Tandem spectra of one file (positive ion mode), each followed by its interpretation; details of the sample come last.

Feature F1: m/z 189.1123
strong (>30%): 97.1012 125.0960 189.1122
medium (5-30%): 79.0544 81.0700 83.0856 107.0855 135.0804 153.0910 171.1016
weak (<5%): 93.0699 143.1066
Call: C9H16O4, seen as [M+H]+. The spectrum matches Azelaic acid, O=C(O)CCCCCCCC(=O)O (MSI level 2). No standard was run, so an isomer is possible. Compound class: Lipids and lipid-like molecules > Fatty Acyls. It comes off at 319 s.
Peak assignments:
- 79.0544 C6H7+
- 81.0700 C6H9+
- 83.0856 C6H11+
- 93.0699 C7H9+ loss of C2H8O4
- 97.1012 C7H13+ loss of C2H4O4
- 107.0855 C8H11+ loss of CH6O4
- 125.0960 C8H13O+ loss of CH2O2 + H2O
- 135.0804 C9H11O+ loss of 3 H2O
- 143.1066 C8H15O2+ loss of CH2O2
- 153.0910 C9H13O2+ loss of 2 H2O
- 171.1016 C9H15O3+ loss of H2O
- 189.1122 C9H17O4+ (precursor)

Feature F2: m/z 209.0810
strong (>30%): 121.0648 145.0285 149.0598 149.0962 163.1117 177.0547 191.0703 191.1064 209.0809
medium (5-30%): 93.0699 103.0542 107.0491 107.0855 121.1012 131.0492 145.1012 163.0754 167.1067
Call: The ion is C11H13O4+. It comes off at 322 s.
Peak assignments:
- 93.0699 C7H9+
- 103.0542 C8H7+
- 107.0491 C7H7O+
- 107.0855 C8H11+
- 121.0648 C8H9O+ loss of C3H4O3
- 131.0492 C9H7O+ loss of C2H6O3
- 145.0285 C9H5O2+ loss of C2H8O2
- 149.0598 C9H9O2+ loss of C2H4O2
- 163.0754 C10H11O2+ loss of CH2O2
- 177.0547 C10H9O3+ loss of CH4O
- 191.0703 C11H11O3+ loss of H2O
- 209.0809 C11H13O4+ (precursor)

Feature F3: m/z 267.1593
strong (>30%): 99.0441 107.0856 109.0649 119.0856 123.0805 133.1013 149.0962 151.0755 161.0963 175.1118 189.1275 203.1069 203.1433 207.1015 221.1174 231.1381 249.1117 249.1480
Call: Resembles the [M+H]+ spectrum of parthenolide (C=C1C(=O)OC2C1CCC(C)=CCCC1(C)OC21, m/z 249.1485); the precursor differs by +H2O. Ion formula C15H23O4+. The formula is firmer than the structure. It comes off at 323 s.
Peak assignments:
- 107.0856 C8H11+
- 109.0649 C7H9O+
- 119.0856 C9H11+
- 149.0962 C10H13O+
- 151.0755 C9H11O2+
- 161.0963 C11H13O+
- 175.1118 C12H15O+ loss of C3H8O3
- 189.1275 C13H17O+ loss of C2H6O3
- 203.1069 C13H15O2+ loss of C2H8O2
- 203.1433 C14H19O+ loss of CH2O2 + H2O
- 207.1015 C12H15O3+ loss of C3H8O
- 221.1174 C13H17O3+ loss of C2H6O
- 231.1381 C15H19O2+ loss of 2 H2O
- 249.1480 C15H21O3+ loss of H2O

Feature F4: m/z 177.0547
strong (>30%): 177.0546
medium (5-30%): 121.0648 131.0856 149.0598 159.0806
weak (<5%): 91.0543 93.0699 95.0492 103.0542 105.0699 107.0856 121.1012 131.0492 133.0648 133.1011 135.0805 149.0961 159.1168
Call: The ion is C10H9O3+. It comes off at 326 s.
Peak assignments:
- 91.0543 C7H7+ loss of C3H2O3
- 93.0699 C7H9+ loss of C3O3
- 95.0492 C6H7O+ loss of C4H2O2
- 103.0542 C8H7+ loss of C2H2O3
- 105.0699 C8H9+ loss of C2O3
- 121.0648 C8H9O+ loss of C2O2
- 131.0492 C9H7O+ loss of CH2O2
- 133.0648 C9H9O+ loss of CO2
- 149.0598 C9H9O2+ loss of CO
- 177.0546 C10H9O3+ (precursor)

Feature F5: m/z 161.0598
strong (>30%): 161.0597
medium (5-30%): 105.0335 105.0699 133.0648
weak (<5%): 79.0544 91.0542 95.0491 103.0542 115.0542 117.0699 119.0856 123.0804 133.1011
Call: The ion is C10H9O2+. It comes off at 330 s.
Peak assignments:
- 79.0544 C6H7+ loss of C4H2O2
- 91.0542 C7H7+ loss of C3H2O2
- 103.0542 C8H7+ loss of C2H2O2
- 105.0335 C7H5O+ loss of C3H4O
- 105.0699 C8H9+ loss of C2O2
- 115.0542 C9H7+ loss of CH2O2
- 117.0699 C9H9+ loss of CO2
- 133.0648 C9H9O+ loss of CO
- 161.0597 C10H9O2+ (precursor)

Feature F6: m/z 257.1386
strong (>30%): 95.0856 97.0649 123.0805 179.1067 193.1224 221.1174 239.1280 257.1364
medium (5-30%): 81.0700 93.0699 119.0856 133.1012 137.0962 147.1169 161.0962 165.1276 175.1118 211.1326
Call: C13H21O5+; most likely C13H20O5 as [M+H]+. No structure assigned. It comes off at 331 s.
Peak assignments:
- 81.0700 C6H9+
- 93.0699 C7H9+
- 95.0856 C7H11+
- 97.0649 C6H9O+
- 119.0856 C9H11+
- 137.0962 C9H13O+
- 147.1169 C11H15+
- 161.0962 C11H13O+ loss of C2H8O4
- 165.1276 C11H17O+ loss of C2H4O4
- 175.1118 C12H15O+ loss of CH6O4
- 179.1067 C11H15O2+ loss of C2H6O3
- 193.1224 C12H17O2+ loss of CH2O2 + H2O
- 211.1326 C12H19O3+ loss of CH2O2
- 221.1174 C13H17O3+ loss of 2 H2O
- 239.1280 C13H19O4+ loss of H2O
- 257.1364 C13H21O5+ (precursor)

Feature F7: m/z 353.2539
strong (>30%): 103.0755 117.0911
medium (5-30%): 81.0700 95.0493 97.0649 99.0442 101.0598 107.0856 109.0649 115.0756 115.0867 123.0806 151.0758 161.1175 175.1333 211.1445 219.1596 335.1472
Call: C17H37O7+; most likely C17H36O7 as [M+H]+. No structure assigned. It comes off at 336 s.
Peak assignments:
- 81.0700 C6H9+
- 95.0493 C6H7O+
- 97.0649 C6H9O+
- 99.0442 C5H7O2+
- 101.0598 C5H9O2+
- 103.0755 C5H11O2+
- 107.0856 C8H11+
- 109.0649 C7H9O+
- 115.0756 C6H11O2+
- 117.0911 C6H13O2+
- 151.0758 C9H11O2+
- 161.1175 C8H17O3+
- 175.1333 C9H19O3+
- 219.1596 C11H23O4+

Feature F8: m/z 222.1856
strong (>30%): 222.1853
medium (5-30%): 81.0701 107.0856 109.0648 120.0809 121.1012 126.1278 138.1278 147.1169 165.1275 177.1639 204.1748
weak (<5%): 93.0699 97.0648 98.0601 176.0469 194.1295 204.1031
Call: C14H24NO+; most likely C14H23NO as [M+H]+. No structure assigned. It comes off at 341 s.
Peak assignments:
- 81.0701 C6H9+
- 93.0699 C7H9+
- 97.0648 C6H9O+
- 98.0601 C5H8NO+
- 107.0856 C8H11+
- 109.0648 C7H9O+
- 120.0809 C8H10N+
- 126.1278 C8H16N+ loss of C6H8O
- 138.1278 C9H16N+ loss of C5H8O
- 147.1169 C11H15+ loss of C3H9NO
- 165.1275 C11H17O+ loss of C3H7N
- 177.1639 C13H21+ loss of CH3NO
- 204.1748 C14H22N+ loss of H2O
- 222.1853 C14H24NO+ (precursor)

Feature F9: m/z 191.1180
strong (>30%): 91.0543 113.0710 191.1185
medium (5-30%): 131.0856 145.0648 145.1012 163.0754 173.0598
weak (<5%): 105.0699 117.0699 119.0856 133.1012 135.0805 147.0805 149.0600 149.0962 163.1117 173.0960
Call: C11H15N2O+; most likely C11H14N2O as [M+H]+. No structure assigned. It comes off at 345 s.
Peak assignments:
- 91.0543 C7H7+
- 113.0710 C5H9N2O+ loss of C6H6
- 117.0699 C9H9+ loss of C2H6N2O
- 131.0856 C10H11+ loss of CH4N2O
- 135.0805 C9H11O+ loss of C2H4N2
- 145.0648 C10H9O+ loss of CH6N2
- 191.1185 C11H15N2O+ (precursor)

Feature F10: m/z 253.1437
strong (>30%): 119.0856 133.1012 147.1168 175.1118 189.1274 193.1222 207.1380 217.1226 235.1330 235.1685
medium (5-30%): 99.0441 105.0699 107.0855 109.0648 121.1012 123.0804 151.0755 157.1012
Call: Level 3: related to the [M+H-H2O]+ ion of artemisinin, CC1CCC2C(C)C(=O)OC3OC4(C)CCC1C32OO4, with -C (-12.0000 Da). Ion formula C14H21O4+. The scaffold is a hypothesis. It comes off at 349 s.
Peak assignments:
- 99.0441 C5H7O2+
- 105.0699 C8H9+
- 107.0855 C8H11+
- 109.0648 C7H9O+
- 119.0856 C9H11+
- 147.1168 C11H15+
- 151.0755 C9H11O2+
- 175.1118 C12H15O+ loss of C2H6O3
- 189.1274 C13H17O+ loss of CH2O2 + H2O
- 193.1222 C12H17O2+ loss of C2H4O2
- 207.1380 C13H19O2+ loss of CH2O2
- 217.1226 C14H17O2+ loss of 2 H2O
- 235.1330 C14H19O3+ loss of H2O

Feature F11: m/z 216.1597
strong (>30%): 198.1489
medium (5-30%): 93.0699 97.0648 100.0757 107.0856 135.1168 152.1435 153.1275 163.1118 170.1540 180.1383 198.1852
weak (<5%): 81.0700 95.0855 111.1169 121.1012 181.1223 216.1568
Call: Level 3: related to the [M+H]+ ion of a known compound, CCCC(C)CC(CN)CC(=O)O, with +CO (+27.9949 Da). So [M+H]+ of C11H21NO3. The scaffold is a hypothesis. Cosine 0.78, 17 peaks. It comes off at 350 s.
Peak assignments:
- 81.0700 C6H9+
- 93.0699 C7H9+
- 95.0855 C7H11+
- 97.0648 C6H9O+
- 100.0757 C5H10NO+
- 107.0856 C8H11+
- 111.1169 C8H15+
- 135.1168 C10H15+ loss of CH7NO3
- 152.1435 C10H18N+ loss of CH2O2 + H2O
- 153.1275 C10H17O+ loss of CH5NO2
- 163.1118 C11H15O+ loss of 2 H2O + NH3
- 170.1540 C10H20NO+ loss of CH2O2
- 180.1383 C11H18NO+ loss of 2 H2O
- 181.1223 C11H17O2+ loss of H2O + NH3
- 198.1489 C11H20NO2+ loss of H2O

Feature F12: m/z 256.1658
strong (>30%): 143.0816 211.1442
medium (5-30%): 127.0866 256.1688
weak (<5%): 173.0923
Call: C12H22N3O3+; most likely C12H21N3O3 as [M+H]+. No structure assigned. Likely class: Carboxylic acids and derivatives. It comes off at 351 s.
Peak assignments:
- 127.0866 C6H11N2O+
- 143.0816 C6H11N2O2+
- 211.1442 C11H19N2O2+ loss of CH3NO

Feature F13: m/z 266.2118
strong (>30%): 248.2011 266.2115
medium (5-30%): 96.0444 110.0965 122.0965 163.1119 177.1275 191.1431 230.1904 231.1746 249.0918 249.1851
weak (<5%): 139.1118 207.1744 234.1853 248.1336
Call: C16H28NO2+; most likely C16H27NO2 as [M+H]+. No structure assigned. It comes off at 356 s.
Peak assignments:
- 96.0444 C5H6NO+
- 110.0965 C7H12N+
- 122.0965 C8H12N+
- 163.1119 C11H15O+
- 177.1275 C12H17O+ loss of C4H11NO
- 191.1431 C13H19O+ loss of C3H9NO
- 230.1904 C16H24N+ loss of 2 H2O
- 231.1746 C16H23O+ loss of H2O + NH3
- 248.2011 C16H26NO+ loss of H2O
- 249.1851 C16H25O2+ loss of NH3
- 266.2115 C16H28NO2+ (precursor)

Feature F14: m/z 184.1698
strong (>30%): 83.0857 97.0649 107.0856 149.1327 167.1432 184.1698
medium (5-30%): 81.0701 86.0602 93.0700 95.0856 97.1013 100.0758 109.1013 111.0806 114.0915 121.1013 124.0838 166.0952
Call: The ion is C11H22NO+. It comes off at 357 s.
Peak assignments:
- 81.0701 C6H9+
- 83.0857 C6H11+
- 86.0602 C4H8NO+ loss of C7H14
- 93.0700 C7H9+ loss of C4H13NO
- 95.0856 C7H11+ loss of C4H11NO
- 97.0649 C6H9O+ loss of C5H13N
- 97.1013 C7H13+ loss of C4H9NO
- 100.0758 C5H10NO+ loss of C6H12
- 107.0856 C8H11+ loss of C3H11NO
- 109.1013 C8H13+ loss of C3H9NO
- 111.0806 C7H11O+ loss of C4H11N
- 114.0915 C6H12NO+ loss of C5H10
- 149.1327 C11H17+ loss of H2O + NH3
- 167.1432 C11H19O+ loss of NH3
- 184.1698 C11H22NO+ (precursor)

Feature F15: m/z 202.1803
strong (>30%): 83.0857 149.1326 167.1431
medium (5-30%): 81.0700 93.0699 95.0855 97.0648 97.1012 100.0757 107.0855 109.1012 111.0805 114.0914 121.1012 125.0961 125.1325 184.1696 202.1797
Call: The ion is C11H24NO2+. It comes off at 359 s.
Peak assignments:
- 81.0700 C6H9+
- 83.0857 C6H11+
- 93.0699 C7H9+
- 95.0855 C7H11+
- 97.0648 C6H9O+
- 97.1012 C7H13+
- 100.0757 C5H10NO+
- 107.0855 C8H11+ loss of C3H13NO2
- 109.1012 C8H13+ loss of C3H11NO2
- 111.0805 C7H11O+ loss of C4H13NO
- 114.0914 C6H12NO+ loss of C5H12O
- 125.0961 C8H13O+ loss of C3H11NO
- 125.1325 C9H17+ loss of C2H7NO2
- 149.1326 C11H17+ loss of 2 H2O + NH3
- 167.1431 C11H19O+ loss of H2O + NH3
- 184.1696 C11H22NO+ loss of H2O
- 202.1797 C11H24NO2+ (precursor)

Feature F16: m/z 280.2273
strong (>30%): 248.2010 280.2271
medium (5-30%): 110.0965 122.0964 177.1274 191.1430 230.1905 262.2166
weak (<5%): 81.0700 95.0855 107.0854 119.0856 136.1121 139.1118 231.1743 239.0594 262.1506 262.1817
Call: The ion is C17H30NO2+. It comes off at 367 s.
Peak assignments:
- 110.0965 C7H12N+
- 119.0856 C9H11+
- 122.0964 C8H12N+
- 139.1118 C9H15O+
- 177.1274 C12H17O+
- 191.1430 C13H19O+ loss of C4H11NO
- 230.1905 C16H24N+ loss of CH6O2
- 231.1743 C16H23O+ loss of CH7NO
- 248.2010 C16H26NO+ loss of CH4O
- 262.2166 C17H28NO+ loss of H2O
- 280.2271 C17H30NO2+ (precursor)

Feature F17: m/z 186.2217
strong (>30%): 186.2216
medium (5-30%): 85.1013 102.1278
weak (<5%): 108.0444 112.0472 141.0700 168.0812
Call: The ion is C12H28N+. Likely class: Organonitrogen compounds. It comes off at 367 s.
Peak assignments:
- 85.1013 C6H13+
- 102.1278 C6H16N+ loss of C6H12
- 186.2216 C12H28N+ (precursor)

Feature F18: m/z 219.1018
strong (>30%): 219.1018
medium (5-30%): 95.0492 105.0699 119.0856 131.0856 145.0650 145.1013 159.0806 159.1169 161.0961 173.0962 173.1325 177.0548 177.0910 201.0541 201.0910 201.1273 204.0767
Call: The ion is C13H15O3+. It comes off at 370 s.
Peak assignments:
- 95.0492 C6H7O+
- 105.0699 C8H9+
- 119.0856 C9H11+
- 131.0856 C10H11+ loss of C3H4O3
- 145.0650 C10H9O+ loss of C3H6O2
- 145.1013 C11H13+ loss of C2H2O3
- 159.0806 C11H11O+ loss of C2H4O2
- 161.0961 C11H13O+ loss of C2H2O2
- 173.0962 C12H13O+ loss of CH2O2
- 177.0548 C10H9O3+ loss of C3H6
- 177.0910 C11H13O2+ loss of C2H2O
- 201.0910 C13H13O2+ loss of H2O
- 219.1018 C13H15O3+ (precursor)

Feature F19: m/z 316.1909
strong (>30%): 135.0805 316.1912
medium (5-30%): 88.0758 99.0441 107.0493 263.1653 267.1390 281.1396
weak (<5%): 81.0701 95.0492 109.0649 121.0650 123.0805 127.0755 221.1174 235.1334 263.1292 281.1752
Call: The ion is C19H26NO3+. It comes off at 373 s.
Peak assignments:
- 81.0701 C6H9+
- 88.0758 C4H10NO+
- 95.0492 C6H7O+
- 99.0441 C5H7O2+
- 107.0493 C7H7O+
- 109.0649 C7H9O+
- 121.0650 C8H9O+
- 127.0755 C7H11O2+
- 135.0805 C9H11O+
- 221.1174 C13H17O3+ loss of C6H9N
- 235.1334 C14H19O3+ loss of C5H7N
- 263.1653 C16H23O3+ loss of C3H3N
- 267.1390 C18H19O2+ loss of CH7NO
- 316.1912 C19H26NO3+ (precursor)

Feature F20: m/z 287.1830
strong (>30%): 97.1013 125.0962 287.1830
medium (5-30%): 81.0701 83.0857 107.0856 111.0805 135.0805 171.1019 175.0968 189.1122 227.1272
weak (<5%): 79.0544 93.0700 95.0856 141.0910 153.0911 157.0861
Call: C13H28NaO5+; most likely C13H28O5 as [M+Na]+. No structure assigned. Likely class: Organooxygen compounds. Another ion of the same compound would help confirm this. It comes off at 375 s.
Peak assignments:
- 79.0544 C6H7+
- 81.0701 C6H9+
- 83.0857 C6H11+
- 93.0700 C7H9+
- 95.0856 C7H11+
- 97.1013 C7H13+
- 107.0856 C8H11+
- 111.0805 C7H11O+
- 125.0962 C8H13O+
- 135.0805 C9H11O+
- 141.0910 C8H13O2+
- 153.0911 C9H13O2+
- 157.0861 C8H13O3+
- 175.0968 C8H15O4+
- 189.1122 C9H17O4+ loss of C4H11NaO
- 287.1830 C13H28NaO5+ (precursor)

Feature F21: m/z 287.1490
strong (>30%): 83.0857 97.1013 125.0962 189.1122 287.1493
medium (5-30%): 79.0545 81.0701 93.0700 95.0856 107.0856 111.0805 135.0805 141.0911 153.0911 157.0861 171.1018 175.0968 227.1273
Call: C14H23O6+; most likely C14H22O6 as [M+H]+. No structure assigned. It comes off at 375 s.
Peak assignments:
- 79.0545 C6H7+
- 81.0701 C6H9+
- 83.0857 C6H11+
- 93.0700 C7H9+
- 95.0856 C7H11+
- 97.1013 C7H13+
- 107.0856 C8H11+
- 111.0805 C7H11O+
- 125.0962 C8H13O+
- 135.0805 C9H11O+
- 141.0911 C8H13O2+
- 153.0911 C9H13O2+
- 157.0861 C8H13O3+
- 171.1018 C9H15O3+
- 175.0968 C8H15O4+
- 189.1122 C9H17O4+ loss of C5H6O2
- 227.1273 C12H19O4+ loss of C2H4O2
- 287.1493 C14H23O6+ (precursor)

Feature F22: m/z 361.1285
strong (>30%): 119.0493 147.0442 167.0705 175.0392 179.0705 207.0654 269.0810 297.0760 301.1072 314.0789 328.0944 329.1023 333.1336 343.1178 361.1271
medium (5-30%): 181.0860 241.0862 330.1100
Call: The ion is C19H21O7+. It comes off at 375 s.
Peak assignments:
- 119.0493 C8H7O+
- 147.0442 C9H7O2+
- 167.0705 C9H11O3+
- 175.0392 C10H7O3+
- 179.0705 C10H11O3+
- 181.0860 C10H13O3+
- 207.0654 C11H11O4+
- 241.0862 C15H13O3+
- 269.0810 C16H13O4+ loss of C3H8O3
- 297.0760 C17H13O5+ loss of C2H8O2
- 301.1072 C17H17O5+ loss of C2H4O2
- 314.0789 C17H14O6+•
- 328.0944 C18H16O6+•
- 329.1023 C18H17O6+ loss of CH4O
- 330.1100 C18H18O6+•
- 333.1336 C18H21O6+ loss of CO
- 343.1178 C19H19O6+ loss of H2O
- 361.1271 C19H21O7+ (precursor)

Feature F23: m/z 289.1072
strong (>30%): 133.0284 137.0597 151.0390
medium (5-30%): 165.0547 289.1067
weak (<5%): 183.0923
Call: C16H17O5+; most likely C16H16O5 as [M+H]+. No structure assigned. Likely class: Stilbenes. It comes off at 383 s.
Peak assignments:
- 133.0284 C8H5O2+
- 137.0597 C8H9O2+
- 151.0390 C8H7O3+
- 165.0547 C9H9O3+
- 289.1067 C16H17O5+ (precursor)
Ranked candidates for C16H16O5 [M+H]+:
- 1,2-bis(4-hydroxy-3-methoxyphenyl)ethanone, COc1cc(CC(=O)c2ccc(O)c(OC)c2)ccc1O (23%)
- COc1ccc(C(=O)Cc2ccc(O)c(OC)c2)c(O)c1 (3%)
- not listed (74%)

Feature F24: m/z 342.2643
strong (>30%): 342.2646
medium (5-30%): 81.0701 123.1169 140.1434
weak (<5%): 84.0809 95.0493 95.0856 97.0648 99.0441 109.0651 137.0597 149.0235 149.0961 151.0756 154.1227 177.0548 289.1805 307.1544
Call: The ion is C19H36NO4+. It comes off at 386 s.
Peak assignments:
- 81.0701 C6H9+
- 84.0809 C5H10N+
- 95.0493 C6H7O+
- 95.0856 C7H11+
- 97.0648 C6H9O+
- 99.0441 C5H7O2+
- 109.0651 C7H9O+
- 123.1169 C9H15+
- 137.0597 C8H9O2+
- 140.1434 C9H18N+
- 149.0961 C10H13O+
- 151.0756 C9H11O2+
- 154.1227 C9H16NO+
- 342.2646 C19H36NO4+ (precursor)

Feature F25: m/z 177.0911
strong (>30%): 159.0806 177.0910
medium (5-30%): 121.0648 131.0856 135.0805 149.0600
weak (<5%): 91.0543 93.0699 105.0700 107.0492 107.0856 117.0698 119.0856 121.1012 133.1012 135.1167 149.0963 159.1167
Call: The ion is C11H13O2+. It comes off at 387 s.
Peak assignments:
- 91.0543 C7H7+ loss of C4H6O2
- 93.0699 C7H9+ loss of C4H4O2
- 105.0700 C8H9+ loss of C3H4O2
- 107.0856 C8H11+ loss of C3H2O2
- 117.0698 C9H9+ loss of C2H4O2
- 119.0856 C9H11+ loss of C2H2O2
- 121.0648 C8H9O+ loss of C3H4O
- 131.0856 C10H11+ loss of CH2O2
- 135.0805 C9H11O+ loss of C2H2O
- 149.0600 C9H9O2+ loss of C2H4
- 149.0963 C10H13O+ loss of CO
- 159.0806 C11H11O+ loss of H2O
- 177.0910 C11H13O2+ (precursor)

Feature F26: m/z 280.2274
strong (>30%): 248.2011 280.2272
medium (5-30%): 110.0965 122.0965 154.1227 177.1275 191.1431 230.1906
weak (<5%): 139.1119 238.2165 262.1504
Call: The ion is C17H30NO2+. It comes off at 391 s.
Peak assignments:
- 110.0965 C7H12N+
- 122.0965 C8H12N+
- 154.1227 C9H16NO+
- 177.1275 C12H17O+
- 191.1431 C13H19O+ loss of C4H11NO
- 230.1906 C16H24N+ loss of CH6O2
- 238.2165 C15H28NO+ loss of C2H2O
- 248.2011 C16H26NO+ loss of CH4O
- 280.2272 C17H30NO2+ (precursor)

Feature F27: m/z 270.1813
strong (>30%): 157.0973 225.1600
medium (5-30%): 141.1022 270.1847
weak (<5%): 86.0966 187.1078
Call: C13H24N3O3+; most likely C13H23N3O3 as [M+H]+. No structure assigned. It comes off at 397 s.
Peak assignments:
- 141.1022 C7H13N2O+
- 157.0973 C7H13N2O2+
- 187.1078 C8H15N2O3+ loss of C5H9N
- 225.1600 C12H21N2O2+ loss of CH3NO

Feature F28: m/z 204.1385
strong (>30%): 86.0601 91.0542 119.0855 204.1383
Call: The ion is C13H18NO+. It comes off at 399 s.
Peak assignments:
- 86.0601 C4H8NO+
- 91.0542 C7H7+
- 119.0855 C9H11+ loss of C4H7NO
- 204.1383 C13H18NO+ (precursor)
Ranked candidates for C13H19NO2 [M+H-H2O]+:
- 4-(1-phenylpropan-2-ylamino)butanoic acid, CC(Cc1ccccc1)NCCCC(=O)O (in silico) (11%)
- not listed (89%)

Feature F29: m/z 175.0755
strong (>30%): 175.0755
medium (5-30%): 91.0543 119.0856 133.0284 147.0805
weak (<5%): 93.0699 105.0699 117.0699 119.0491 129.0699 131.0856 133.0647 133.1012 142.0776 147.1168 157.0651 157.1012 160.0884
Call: The ion is C11H11O2+. It comes off at 404 s.
Peak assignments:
- 91.0543 C7H7+ loss of C4H4O2
- 93.0699 C7H9+ loss of C4H2O2
- 105.0699 C8H9+ loss of C3H2O2
- 117.0699 C9H9+ loss of C2H2O2
- 119.0491 C8H7O+ loss of C3H4O
- 119.0856 C9H11+ loss of C2O2
- 129.0699 C10H9+ loss of CH2O2
- 131.0856 C10H11+ loss of CO2
- 133.0284 C8H5O2+ loss of C3H6
- 133.0647 C9H9O+ loss of C2H2O
- 147.0805 C10H11O+ loss of CO
- 157.0651 C11H9O+ loss of H2O
- 175.0755 C11H11O2+ (precursor)

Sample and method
Source given for the study: environmental samples
Instrument: Q Exactive
Preparation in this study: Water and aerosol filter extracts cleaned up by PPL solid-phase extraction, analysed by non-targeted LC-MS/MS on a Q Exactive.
Material: aerosol filter extract
Title: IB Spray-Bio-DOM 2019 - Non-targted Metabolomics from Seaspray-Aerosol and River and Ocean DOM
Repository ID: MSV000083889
